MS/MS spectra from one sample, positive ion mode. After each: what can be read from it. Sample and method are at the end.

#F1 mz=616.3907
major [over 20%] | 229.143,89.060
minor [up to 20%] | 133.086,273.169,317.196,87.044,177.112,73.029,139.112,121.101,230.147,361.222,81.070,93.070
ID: Ion C28H58NO13+, likely [M+NH4]+ of C28H54O13; structure open. Confidence 0.96. Retention time: 4.4 min.
Candidates for C28H54O13 [M+NH4]+, with the chance of each: O=C(CCCCCCCCC(=O)OCCOCCOCCOCCOCCO)OCCOCCOCCOCCO (in silico) (0.09); O=C(O)CCCCCCCCC(=O)OCCOCCOCCOCCOCCOCCOCCOCCOCCO (in silico) (0.07); none of these (0.84)
Peaks: 73.029 C3H5O2+; 87.044 C4H7O2+; 89.060 C4H9O2+; 121.101 C9H13+; 139.112 C9H15O+; 177.112 C8H17O4+; 229.143 C12H21O4+; 273.169 C14H25O5+; 317.196 C16H29O6+

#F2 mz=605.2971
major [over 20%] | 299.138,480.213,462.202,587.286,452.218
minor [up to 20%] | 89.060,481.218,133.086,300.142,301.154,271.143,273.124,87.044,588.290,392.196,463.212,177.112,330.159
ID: Ion C33H41N4O7+, likely [M+H]+ of C33H40N4O7; structure open. Class: Tetrapyrroles and derivatives. Confidence 0.97. Retention time: 4.5 min.
Peaks: 87.044 C4H7O2+; 271.143 C16H19N2O2+; 273.124 C15H17N2O3+; 299.138 C17H19N2O3+; 301.154 C17H21N2O3+; 392.196 C23H26N3O3+; 452.218 C25H30N3O5+ (C8H11NO2 lost); 462.202 C26H28N3O5+ (C7H13NO2 lost); 463.212 C28H31O6+ (C5H10N4O lost); 480.213 C26H30N3O6+ (C7H11NO lost); 587.286 C33H39N4O6+ (H2O lost)

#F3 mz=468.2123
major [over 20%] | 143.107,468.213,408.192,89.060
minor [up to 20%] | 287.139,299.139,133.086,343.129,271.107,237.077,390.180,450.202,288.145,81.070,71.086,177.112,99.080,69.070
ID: Ion C25H30N3O6+, likely [M+H]+ of C25H29N3O6; structure open. Class: Tetrapyrroles and derivatives. Confidence 0.98. Retention time: 4.5 min.
Peaks: 143.107 C8H15O2+; 237.077 C12H13O5+; 271.107 C15H15N2O3+ (C10H15NO3 lost); 287.139 C16H19N2O3+ (C9H11NO3 lost); 299.139 C17H19N2O3+ (C8H11NO3 lost); 343.129 C18H19N2O5+ (C7H11NO lost); 408.192 C23H26N3O4+ (C2H4O2 lost); 468.213 C25H30N3O6+ precursor

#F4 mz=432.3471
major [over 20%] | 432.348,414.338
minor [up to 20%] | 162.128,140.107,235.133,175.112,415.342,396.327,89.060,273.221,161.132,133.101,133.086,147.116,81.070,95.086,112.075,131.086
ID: Ion C27H46NO3+, likely [M+H]+ of C27H45NO3; structure open. Class: Steroids and steroid derivatives. Confidence 0.94. Retention time: 4.5 min.
Peaks: 81.070 C6H9+; 95.086 C7H11+; 112.075 C6H10NO+; 131.086 C10H11+; 140.107 C8H14NO+; 147.116 C11H15+; 161.132 C12H17+; 162.128 C11H16N+; 175.112 C12H15O+; 235.133 C14H19O3+ (C13H27N lost); 273.221 C19H29O+ (C8H17NO2 lost); 396.327 C27H42NO+ (2 H2O lost); 414.338 C27H44NO2+ (H2O lost); 432.348 C27H46NO3+ precursor

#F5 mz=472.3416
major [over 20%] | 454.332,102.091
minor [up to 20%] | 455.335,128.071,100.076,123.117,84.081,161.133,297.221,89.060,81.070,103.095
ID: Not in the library, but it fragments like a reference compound (CC(CC(=O)OC1CCNCC1)C1CCC2C3C(O)CC4CC(=O)CCC4(C)C3CCC12C) offset by +12.0000 = +C. Formula C29H45NO4, [M+H]+. The scaffold is a hypothesis. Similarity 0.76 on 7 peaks. Retention time: 4.6 min.
Peaks: 81.070 C6H9+; 84.081 C5H10N+; 102.091 C5H12NO+; 128.071 C6H10NO2+; 161.133 C12H17+; 297.221 C21H29O+ (C8H17NO3 lost); 454.332 C29H44NO3+ (H2O lost)

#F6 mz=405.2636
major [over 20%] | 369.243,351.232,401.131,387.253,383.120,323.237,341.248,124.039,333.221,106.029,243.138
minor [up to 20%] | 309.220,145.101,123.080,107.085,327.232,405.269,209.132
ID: Ion C24H37O5+, likely [M+H]+ of C24H36O5; structure open. Class: Steroids and steroid derivatives. Confidence 0.92. Retention time: 4.6 min.
Candidates for C24H36O5 [M+H]+, with the chance of each: 3alpha-Hydroxy-11,12-dioxo-5beta-cholan-24-oic Acid, CC(CCC(=O)O)C1CCC2C3CCC4CC(O)CCC4(C)C3C(=O)C(=O)C12C (0.08); 7beta-hydroxy-3,12-dioxo-5beta-cholan-24-oate, CC(CCC(=O)O)C1CCC2C3C(O)CC4CC(=O)CCC4(C)C3CC(=O)C12C (0.04); 3alpha-Hydroxy-1,7-dioxo-5beta-cholan-24-oic Acid, CC(CCC(=O)O)C1CCC2C3C(=O)CC4CC(O)CC(=O)C4(C)C3CCC12C (0.04); none of these (0.84)
Peaks: 107.085 C8H11+; 123.080 C8H11O+; 145.101 C11H13+; 209.132 C16H17+ (C8H20O5 lost); 243.138 C16H19O2+ (C8H18O3 lost); 309.220 C22H29O+ (C2H8O4 lost); 323.237 C23H31O+ (CH6O4 lost); 327.232 C22H31O2+ (C2H6O3 lost); 333.221 C24H29O+ (H8O4 lost); 341.248 C23H33O2+ (CH2O2 + H2O lost); 351.232 C24H31O2+ (3 H2O lost); 369.243 C24H33O3+ (2 H2O lost); 387.253 C24H35O4+ (H2O lost)

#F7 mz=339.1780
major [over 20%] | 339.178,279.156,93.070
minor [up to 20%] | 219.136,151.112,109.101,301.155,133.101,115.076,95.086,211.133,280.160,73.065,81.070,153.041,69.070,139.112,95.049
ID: Ion C16H28NaO6+, likely [M+Na]+ of C16H28O6; structure open. Confidence 0.93. Retention time: 4.7 min.
Peaks: 69.070 C5H9+; 73.065 C4H9O+; 81.070 C6H9+; 93.070 C7H9+; 95.049 C6H7O+; 95.086 C7H11+; 109.101 C8H13+; 115.076 C6H11O2+; 139.112 C9H15O+; 151.112 C10H15O+ (C6H13NaO5 lost); 211.133 C12H19O3+ (C4H9NaO3 lost); 219.136 C12H20NaO2+ (C4H8O4 lost); 279.156 C14H24NaO4+ (C2H4O2 lost); 339.178 C16H28NaO6+ precursor

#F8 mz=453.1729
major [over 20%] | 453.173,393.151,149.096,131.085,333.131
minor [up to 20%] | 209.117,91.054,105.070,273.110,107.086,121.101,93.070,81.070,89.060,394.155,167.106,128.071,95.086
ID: Ion C20H30NaO10+, likely [M+Na]+ of C20H30O10; structure open. Class: Carboxylic acids and derivatives. Confidence 0.93. Retention time: 4.7 min.
Candidates for C20H30O10 [M+Na]+, with the chance of each: CC(=O)OC(C)CC(CC(CC1CC(OC(C)=O)CC(=O)O1)OC(C)=O)OC(C)=O (0.24); CC(=O)OCC1C(COC(C)=O)C(COC(C)=O)C(COC(C)=O)C1COC(C)=O (0.08); none of these (0.68)
Peaks: 81.070 C6H9+; 89.060 C4H9O2+; 91.054 C7H7+; 93.070 C7H9+; 95.086 C7H11+; 105.070 C8H9+; 107.086 C8H11+; 121.101 C9H13+; 131.085 C10H11+; 149.096 C10H13O+; 167.106 C10H15O2+; 209.117 C12H17O3+; 273.110 C14H18NaO4+ (C6H12O6 lost); 333.131 C16H22NaO6+ (C4H8O4 lost); 393.151 C18H26NaO8+ (C2H4O2 lost); 453.173 C20H30NaO10+ precursor

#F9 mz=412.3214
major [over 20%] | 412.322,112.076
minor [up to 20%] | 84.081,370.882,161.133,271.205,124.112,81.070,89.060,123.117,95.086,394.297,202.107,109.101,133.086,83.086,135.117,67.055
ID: Composition C27H42NO2+; not identified further. Confidence 1.00. Retention time: 4.7 min.
Peaks: 67.055 C5H7+; 81.070 C6H9+; 83.086 C6H11+; 84.081 C5H10N+; 95.086 C7H11+; 109.101 C8H13+; 112.076 C6H10NO+; 123.117 C9H15+; 124.112 C8H14N+; 135.117 C10H15+; 161.133 C12H17+; 271.205 C19H27O+ (C8H15NO lost); 412.322 C27H42NO2+ precursor

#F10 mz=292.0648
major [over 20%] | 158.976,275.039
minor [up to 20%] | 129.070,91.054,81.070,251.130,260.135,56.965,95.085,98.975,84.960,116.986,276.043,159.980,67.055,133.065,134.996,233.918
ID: Composition C16H16Cl2N+; not identified further. Confidence 1.00. Retention time: 4.7 min.
Peaks: 81.070 C6H9+; 91.054 C7H7+; 129.070 C10H9+ (C6H7Cl2N lost); 158.976 C7H5Cl2+ (C9H11N lost); 275.039 C16H13Cl2+ (NH3 lost)

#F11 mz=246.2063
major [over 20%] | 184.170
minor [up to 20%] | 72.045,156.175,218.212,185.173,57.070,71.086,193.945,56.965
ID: Composition C13H28NO3+; not identified further. Confidence 0.99. Retention time: 4.8 min.
Peaks: 72.045 C3H6NO+ (C10H22O2 lost); 156.175 C10H22N+ (C3H6O3 lost); 184.170 C11H22NO+ (C2H6O2 lost); 218.212 C12H28NO2+ (CO lost)

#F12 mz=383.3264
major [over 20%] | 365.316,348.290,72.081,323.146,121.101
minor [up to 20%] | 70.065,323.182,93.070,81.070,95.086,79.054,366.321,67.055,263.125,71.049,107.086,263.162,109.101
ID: Ion C22H43N2O3+, likely [M+H]+ of C22H42N2O3; structure open. Confidence 0.96. Retention time: 4.8 min.
Peaks: 67.055 C5H7+; 70.065 C4H8N+; 71.049 C4H7O+; 72.081 C4H10N+; 79.054 C6H7+; 81.070 C6H9+; 93.070 C7H9+; 95.086 C7H11+; 107.086 C8H11+; 109.101 C8H13+; 121.101 C9H13+; 348.290 C22H38NO2+ (H2O + NH3 lost); 365.316 C22H41N2O2+ (H2O lost)

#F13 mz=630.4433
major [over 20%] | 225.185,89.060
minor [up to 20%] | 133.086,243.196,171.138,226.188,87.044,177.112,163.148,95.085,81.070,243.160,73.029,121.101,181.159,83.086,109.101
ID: Ion C30H64NO12+, likely [M+NH4]+ of C30H60O12; structure open. Class: Fatty Acyls. Confidence 0.96. Retention time: 5.0 min.
Peaks: 87.044 C4H7O2+; 89.060 C4H9O2+; 95.085 C7H11+; 163.148 C12H19+; 171.138 C10H19O2+; 177.112 C8H17O4+; 225.185 C14H25O2+; 243.196 C14H27O3+

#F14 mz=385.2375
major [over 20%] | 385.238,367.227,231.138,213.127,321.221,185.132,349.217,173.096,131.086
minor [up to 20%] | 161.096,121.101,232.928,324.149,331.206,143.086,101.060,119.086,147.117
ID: Composition C24H33O4+; not identified further. Class: Steroids and steroid derivatives. Confidence 1.00. Retention time: 5.0 min.
Candidates for C24H32O4 [M+H]+, with the chance of each: CC(CCC(=O)O)C1CCC2C3C=CC4=CC(=O)CCC4(C)C3CC(=O)C12C (0.24); none of these (0.76)
Peaks: 101.060 C5H9O2+; 119.086 C9H11+; 121.101 C9H13+; 131.086 C10H11+; 143.086 C11H11+; 147.117 C11H15+; 161.096 C11H13O+; 173.096 C12H13O+; 185.132 C14H17+; 213.127 C15H17O+ (C9H16O3 lost); 231.138 C15H19O2+ (C9H14O2 lost); 321.221 C23H29O+ (CH2O2 + H2O lost); 331.206 C24H27O+ (3 H2O lost); 349.217 C24H29O2+ (2 H2O lost); 367.227 C24H31O3+ (H2O lost); 385.238 C24H33O4+ precursor

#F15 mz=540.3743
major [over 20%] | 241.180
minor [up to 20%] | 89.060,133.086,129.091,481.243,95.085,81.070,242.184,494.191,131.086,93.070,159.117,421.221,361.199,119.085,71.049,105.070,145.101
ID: Ion C26H54NO10+, likely [M+NH4]+ of C26H50O10; structure open. Confidence 0.96. Retention time: 5.1 min.
Peaks: 81.070 C6H9+; 89.060 C4H9O2+; 93.070 C7H9+; 95.085 C7H11+; 129.091 C7H13O2+; 131.086 C10H11+; 159.117 C12H15+; 241.180 C14H25O3+

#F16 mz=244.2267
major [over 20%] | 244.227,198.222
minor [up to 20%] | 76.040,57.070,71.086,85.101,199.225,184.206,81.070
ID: Level 2: C14H29NO2 | [M+H]+ | CCCCCCCCCCCCNCC(=O)O Chain, branch and double-bond positions are not determined. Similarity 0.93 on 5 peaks. Retention time: 5.1 min.
Peaks: 57.070 C4H9+ (C10H21NO2 lost); 71.086 C5H11+ (C9H19NO2 lost); 76.040 C2H6NO2+ (C12H24 lost); 85.101 C6H13+ (C8H17NO2 lost); 198.222 C13H28N+ (CH2O2 lost); 244.227 C14H30NO2+ precursor

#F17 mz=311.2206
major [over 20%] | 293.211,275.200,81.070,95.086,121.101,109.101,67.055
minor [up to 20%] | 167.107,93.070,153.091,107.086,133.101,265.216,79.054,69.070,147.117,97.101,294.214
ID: Composition C18H31O4+; not identified further. Confidence 1.00. Retention time: 5.2 min.
Peaks: 67.055 C5H7+; 69.070 C5H9+; 79.054 C6H7+; 81.070 C6H9+; 93.070 C7H9+; 95.086 C7H11+; 97.101 C7H13+; 107.086 C8H11+; 109.101 C8H13+; 121.101 C9H13+ (C9H18O4 lost); 147.117 C11H15+ (C7H16O4 lost); 153.091 C9H13O2+ (C9H18O2 lost); 167.107 C10H15O2+ (C8H16O2 lost); 265.216 C17H29O2+ (CH2O2 lost); 275.200 C18H27O2+ (2 H2O lost); 293.211 C18H29O3+ (H2O lost)

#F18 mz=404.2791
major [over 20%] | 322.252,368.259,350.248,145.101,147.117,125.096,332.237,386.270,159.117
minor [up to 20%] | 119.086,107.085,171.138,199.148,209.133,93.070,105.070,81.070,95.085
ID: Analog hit: 3a-7,12-diketo-cholanic-acid | CC(CCC(=O)O)C1CCC2C3C(=O)CC4CC(O)CCC4(C)C3CC(=O)C12C | [M+H]+ | delta -0.9840 | +HN -O. That gives C24H37NO4 ([M+H]+). Treat the relationship as a lead only. Retention time: 5.2 min.
Peaks: 93.070 C7H9+; 95.085 C7H11+; 105.070 C8H9+; 107.085 C8H11+; 119.086 C9H11+; 145.101 C11H13+; 147.117 C11H15+; 159.117 C12H15+; 199.148 C15H19+; 209.133 C16H17+ (C8H21NO4 lost); 322.252 C23H32N+ (CH6O4 lost); 332.237 C24H30N+ (H8O4 lost); 350.248 C24H32NO+ (3 H2O lost); 368.259 C24H34NO2+ (2 H2O lost); 386.270 C24H36NO3+ (H2O lost)

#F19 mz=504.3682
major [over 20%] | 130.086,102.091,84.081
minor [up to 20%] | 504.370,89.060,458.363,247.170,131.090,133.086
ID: Tentative composition C30H50NO5+. Confidence 0.85. Retention time: 5.3 min.
Peaks: 84.081 C5H10N+; 102.091 C5H12NO+; 130.086 C6H12NO2+; 504.370 C30H50NO5+ precursor

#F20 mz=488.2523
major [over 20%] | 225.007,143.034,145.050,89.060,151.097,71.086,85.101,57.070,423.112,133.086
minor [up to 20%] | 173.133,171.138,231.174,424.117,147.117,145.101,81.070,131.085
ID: Ion C20H42NO10S+, likely [M+NH4]+ of C20H38O10S; structure open. Class: Fatty Acyls. Confidence 0.93. Retention time: 5.4 min.
Candidates for C20H38O10S [M+NH4]+, with the chance of each: CCCCCCCCCCOCCOCCOCCOC(=O)CC(C(=O)O)S(=O)(=O)O (in silico) (0.08); CCCCCCCCCCOCCOCCOCCOC(=O)C(CC(=O)O)S(=O)(=O)O (in silico) (0.06); none of these (0.86)
Peaks: 57.070 C4H9+; 71.086 C5H11+; 81.070 C6H9+; 85.101 C6H13+; 89.060 C4H9O2+; 131.085 C10H11+; 143.034 C6H7O4+; 145.050 C6H9O4+; 145.101 C11H13+; 147.117 C11H15+; 151.097 C6H15O4+; 171.138 C10H19O2+; 173.133 C13H17+; 225.007 C6H9O7S+; 231.174 C16H23O+

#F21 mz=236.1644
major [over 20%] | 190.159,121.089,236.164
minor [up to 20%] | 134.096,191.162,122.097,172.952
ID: Ion C14H22NO2+, likely [M+H]+ of C14H21NO2; structure open. Class: Carboxylic acids and derivatives. Confidence 0.99. Retention time: 5.5 min.
Candidates for C14H21NO2 [M+H]+, with the chance of each: 2-(2,6-dimethylanilino)-4-methylpentanoic acid, Cc1cccc(C)c1NC(CC(C)C)C(=O)O (0.11); 2-(3,5-dimethylanilino)-4-methylpentanoic acid, Cc1cc(C)cc(NC(CC(C)C)C(=O)O)c1 (0.06); none of these (0.83)
Peaks: 121.089 C8H11N+•; 122.097 C8H12N+ (C6H10O2 lost); 134.096 C9H12N+ (C5H10O2 lost); 190.159 C13H20N+ (CH2O2 lost); 236.164 C14H22NO2+ precursor

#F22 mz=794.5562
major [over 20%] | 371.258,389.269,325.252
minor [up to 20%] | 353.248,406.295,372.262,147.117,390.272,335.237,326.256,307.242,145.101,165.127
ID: Ion C48H76NO8+, likely [2M+NH4]+ of C24H36O4; structure open. Class: Steroids and steroid derivatives. This ion alone may not settle the call. Confidence 0.92. Retention time: 5.5 min.
Peaks: 147.117 C11H15+; 307.242 C23H31+; 325.252 C23H33O+; 335.237 C24H31O+; 353.248 C24H33O2+; 371.258 C24H35O3+; 389.269 C24H37O4+; 406.295 C24H40NO4+

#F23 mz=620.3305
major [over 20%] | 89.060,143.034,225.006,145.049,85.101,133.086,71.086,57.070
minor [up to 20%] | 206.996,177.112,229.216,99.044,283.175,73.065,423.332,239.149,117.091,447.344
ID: Ion C26H54NO13S+, likely [M+NH4]+ of C26H50O13S; structure open. Class: Fatty Acyls. Confidence 0.96. Retention time: 5.6 min.
Candidates for C26H50O13S [M+NH4]+, with the chance of each: CCCCCCCCCCOCCOCCOCCOCCOCCOCCOC(=O)C(CC(=O)O)S(=O)(=O)O (in silico) (0.06); CCCCCCCCCCOCCOCCOCCOCCOCCOCCOC(=O)CC(C(=O)O)S(=O)(=O)O (in silico) (0.05); none of these (0.89)
Peaks: 57.070 C4H9+; 71.086 C5H11+; 73.065 C4H9O+; 85.101 C6H13+; 89.060 C4H9O2+; 99.044 C5H7O2+; 117.091 C6H13O2+; 143.034 C6H7O4+; 145.049 C6H9O4+; 177.112 C8H17O4+; 206.996 C6H7O6S+; 225.006 C6H9O7S+; 229.216 C14H29O2+; 239.149 C10H23O6+; 283.175 C12H27O7+; 423.332 C22H47O7+ (C4H7NO6S lost)

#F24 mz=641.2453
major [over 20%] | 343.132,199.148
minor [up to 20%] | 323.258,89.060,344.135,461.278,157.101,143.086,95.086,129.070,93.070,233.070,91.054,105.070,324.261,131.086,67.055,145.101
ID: Level 4: C34H35F3N2O7 | [M+H]+. Retention time: 5.6 min.
Peaks: 67.055 C5H7+; 91.054 C7H7+; 93.070 C7H9+; 95.086 C7H11+; 105.070 C8H9+; 129.070 C10H9+; 131.086 C10H11+; 143.086 C11H11+; 145.101 C11H13+; 199.148 C15H19+; 461.278 C30H35F2N2+ (C4HFO7 lost)

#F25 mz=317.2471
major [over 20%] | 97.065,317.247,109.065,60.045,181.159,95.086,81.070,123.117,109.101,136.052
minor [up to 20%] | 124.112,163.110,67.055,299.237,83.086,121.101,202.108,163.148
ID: Ion C21H33O2+, likely [M+H]+ of C21H32O2; structure open. Confidence 0.95. Retention time: 5.6 min.
Candidates for C21H32O2 [M+H]+, with the chance of each: 20-hydroxypregn-4-en-3-one, CC(O)C1CCC2C3CCC4=CC(=O)CCC4(C)C3CCC12C (0.09); Calusterone, CC1CC2=CC(=O)CCC2(C)C2CCC3(C)C(CCC3(C)O)C12 (0.07); none of these (0.84)
Peaks: 67.055 C5H7+; 81.070 C6H9+; 83.086 C6H11+; 95.086 C7H11+; 97.065 C6H9O+; 109.065 C7H9O+; 109.101 C8H13+; 121.101 C9H13+ (C12H20O2 lost); 123.117 C9H15+ (C12H18O2 lost); 136.052 C8H8O2+•; 163.148 C12H19+ (C9H14O2 lost); 181.159 C12H21O+ (C9H12O lost); 299.237 C21H31O+ (H2O lost); 317.247 C21H33O2+ precursor

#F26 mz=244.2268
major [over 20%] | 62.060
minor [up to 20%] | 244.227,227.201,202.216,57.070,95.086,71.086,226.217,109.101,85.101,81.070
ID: [M+H]+, C14H29NO2, CCCCCCCCCCCC(=O)NCCO, N-lauroylethanolamine [level 2] Branching and double-bond position are not determined by this spectrum. Belongs to Organic nitrogen compounds > Organonitrogen compounds. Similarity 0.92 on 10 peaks. Retention time: 5.7 min.
Peaks: 57.070 C4H9+ (C10H21NO2 lost); 62.060 C2H8NO+ (C12H22O lost); 71.086 C5H11+ (C9H19NO2 lost); 81.070 C6H9+ (C8H21NO2 lost); 95.086 C7H11+ (C7H19NO2 lost); 109.101 C8H13+ (C6H17NO2 lost); 226.217 C14H28NO+ (H2O lost); 227.201 C14H27O2+ (NH3 lost); 244.227 C14H30NO2+ precursor

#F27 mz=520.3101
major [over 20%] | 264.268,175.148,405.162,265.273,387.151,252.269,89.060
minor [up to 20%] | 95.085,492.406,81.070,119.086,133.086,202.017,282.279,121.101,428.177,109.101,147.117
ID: Composition C23H47NNaO10+; not identified further. This ion alone may not settle the call. Confidence 0.92. Retention time: 5.8 min.
Peaks: 81.070 C6H9+; 89.060 C4H9O2+; 95.085 C7H11+; 109.101 C8H13+; 119.086 C9H11+; 121.101 C9H13+; 147.117 C11H15+; 175.148 C13H19+; 252.269 C17H34N+; 264.268 C18H34N+; 282.279 C18H36NO+

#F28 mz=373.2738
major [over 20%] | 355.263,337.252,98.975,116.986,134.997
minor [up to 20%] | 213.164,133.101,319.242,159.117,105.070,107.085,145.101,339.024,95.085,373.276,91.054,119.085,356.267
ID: Composition C24H37O3+; not identified further. Class: Steroids and steroid derivatives. Confidence 0.99. Retention time: 5.8 min.
Peaks: 91.054 C7H7+; 95.085 C7H11+; 105.070 C8H9+; 107.085 C8H11+; 119.085 C9H11+; 145.101 C11H13+; 159.117 C12H15+; 213.164 C16H21+ (C8H16O3 lost); 319.242 C24H31+ (3 H2O lost); 337.252 C24H33O+ (2 H2O lost); 355.263 C24H35O2+ (H2O lost); 373.276 C24H37O3+ precursor

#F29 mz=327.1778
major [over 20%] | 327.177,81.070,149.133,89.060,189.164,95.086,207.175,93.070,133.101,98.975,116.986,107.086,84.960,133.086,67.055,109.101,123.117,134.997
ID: Composition C15H28NaO6+; not identified further. This ion alone may not settle the call. Confidence 0.90. Retention time: 5.8 min.
Peaks: 67.055 C5H7+; 81.070 C6H9+; 89.060 C4H9O2+; 93.070 C7H9+; 95.086 C7H11+; 107.086 C8H11+; 109.101 C8H13+; 123.117 C9H15+; 149.133 C11H17+ (C4H11NaO6 lost); 189.164 C14H21+ (CH7NaO6 lost); 207.175 C14H23O+ (CH5NaO5 lost); 327.177 C15H28NaO6+ precursor

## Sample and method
Sample origin: Homo sapiens
Mass spectrometer: Q Exactive
Study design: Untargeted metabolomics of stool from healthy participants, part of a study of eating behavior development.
Material: stool
Extract: ethanol-water (9:1)
Clinical group: healthy
Method: C18 RP-UHPLC, Q Exactive, positive mode
Study: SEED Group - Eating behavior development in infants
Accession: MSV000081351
